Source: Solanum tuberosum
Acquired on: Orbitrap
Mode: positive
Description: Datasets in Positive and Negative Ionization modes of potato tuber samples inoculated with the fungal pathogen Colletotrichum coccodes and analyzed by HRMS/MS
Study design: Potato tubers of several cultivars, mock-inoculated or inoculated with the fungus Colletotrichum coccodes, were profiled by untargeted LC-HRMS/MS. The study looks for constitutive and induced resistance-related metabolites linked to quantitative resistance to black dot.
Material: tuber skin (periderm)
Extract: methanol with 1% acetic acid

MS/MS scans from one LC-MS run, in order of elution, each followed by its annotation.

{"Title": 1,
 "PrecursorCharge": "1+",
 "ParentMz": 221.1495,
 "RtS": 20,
 "peakList": [[70.0659, 10, "C4H8N+ (loss of C5H13NO4)"], [72.0451, 2], [88.0763, 8, "C4H10NO+ (loss of C5H11NO3)"], [90.9772, 23], [114.0914, 7, "C6H12NO+ (loss of C3H9NO3)"], [116.0708, 58, "C5H10NO2+ (loss of C4H11NO2)"], [132.1019, 100, "C6H14NO2+ (loss of C3H7NO2)"], [221.1496, 19, "precursor"]]}
-> C9H21N2O4+; most likely C9H20N2O4 as [M+H]+. No structure assigned. Class: Carboxylic acids and derivatives. Estimated probability 0.99.
Possible structures for C9H20N2O4 [M+H]+ (probability): 2-[bis(2-hydroxyethyl)amino]ethyl 2-aminopropanoate, CC(N)C(=O)OCCN(CCO)CCO 0.12; CC(NCCN(CCO)CCO)C(=O)O (in silico) 0.06; something else 0.82

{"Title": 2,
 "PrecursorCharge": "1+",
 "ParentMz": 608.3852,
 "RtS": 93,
 "peakList": [[59.9973, 2], [62.9317, 3], [87.0446, 13, "C4H7O2+"], [89.0603, 100, "C4H9O2+ from *CCOCCO"], [98.0822, 3], [107.0706, 4], [133.0859, 43, "C6H13O3+ from *CCOCCOCCO"], [177.1118, 10], [277.9756, 4], [591.3589, 19, "C26H55O14+ (loss of NH3)"], [608.3845, 15, "precursor"]]}
-> Best structure, with high confidence: HO-PEG13-OH, OCCOCCOCCOCCOCCOCCOCCOCCOCCOCCOCCOCCOCCO (C26H54O14, [M+NH4]+). Class: Organooxygen compounds. Estimated probability 0.95.
Possible structures for C26H54O14 [M+NH4]+ (probability): HO-PEG13-OH, OCCOCCOCCOCCOCCOCCOCCOCCOCCOCCOCCOCCOCCO 0.95; something else 0.05

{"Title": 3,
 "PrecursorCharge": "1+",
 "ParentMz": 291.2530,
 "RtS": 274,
 "peakList": [[57.0709, 36, "C4H9+"], [71.0864, 27, "C5H11+"], [85.1019, 31, "C6H13+"], [89.0603, 100], [107.0707, 10, "C4H11O3+ (loss of C12H24O)"], [129.0412, 5], [133.0858, 12], [151.0965, 22, "C6H15O4+ (loss of C10H20)"], [230.7632, 5], [253.7893, 5]]}
-> The ion is C16H35O4+. Estimated probability 1.00.

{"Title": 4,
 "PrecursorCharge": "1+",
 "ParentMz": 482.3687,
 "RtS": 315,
 "peakList": [[50.9066, 3], [51.9287, 4], [87.0446, 26, "C4H7O2+"], [89.0603, 100, "C4H9O2+"], [103.0395, 48, "C4H7O3+"], [107.0708, 5, "C4H11O3+"], [131.0702, 10, "C6H11O3+"], [133.0861, 36, "C6H13O3+"], [147.0648, 6, "C6H11O4+"], [177.1125, 10, "C8H17O4+"], [191.0910, 5], [216.2262, 4], [283.1752, 35, "C12H27O7+ (loss of C12H25NO)"], [297.1543, 39, "C12H25O8+ (loss of C12H27N)"], [415.6828, 4], [482.3646, 6]]}
-> C24H52NO8+; most likely C24H48O8 as [M+NH4]+. No structure assigned. Class: Carboxylic acids and derivatives. Estimated probability 0.96.

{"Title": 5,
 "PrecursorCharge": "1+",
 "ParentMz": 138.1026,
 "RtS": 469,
 "peakList": [[54.0346, 4, "C3H4N+ (loss of C4H8N2)"], [55.9352, 3], [56.0504, 28, "C3H6N+ (loss of C4H6N2)"], [58.0659, 4, "C3H8N+ (loss of C4H4N2)"], [68.0502, 4, "C4H6N+ (loss of C3H6N2)"], [69.0455, 6, "C3H5N2+ (loss of C4H7N)"], [70.0293, 4], [70.0660, 7, "C4H8N+ (loss of C3H4N2)"], [80.0502, 6, "C5H6N+ (loss of C2H6N2)"], [81.0454, 7, "C4H5N2+ (loss of C3H7N)"], [81.0581, 2], [82.0658, 7, "C5H8N+ (loss of C2H4N2)"], [83.0609, 4, "C4H7N2+ (loss of C3H5N)"], [91.9627, 2], [94.0656, 4, "C6H8N+ (loss of CH4N2)"], [95.0609, 11, "C5H7N2+ (loss of C2H5N)"], [96.0561, 7, "C4H6N3+ (loss of C3H6)"], [96.0811, 2, "C6H10N+ (loss of CH2N2)"], [97.0402, 7], [97.0765, 40, "C5H9N2+ (loss of C2H3N)"], [98.0478, 4], [98.0843, 3], [110.0716, 4, "C5H8N3+ (loss of C2H4)"], [111.0557, 27], [111.0917, 5, "C6H11N2+ (loss of HCN)"], [121.0761, 21, "C7H9N2+ (loss of NH3)"], [128.9504, 2], [138.1025, 100, "precursor"]]}
-> The ion is C7H12N3+. Estimated probability 1.00.
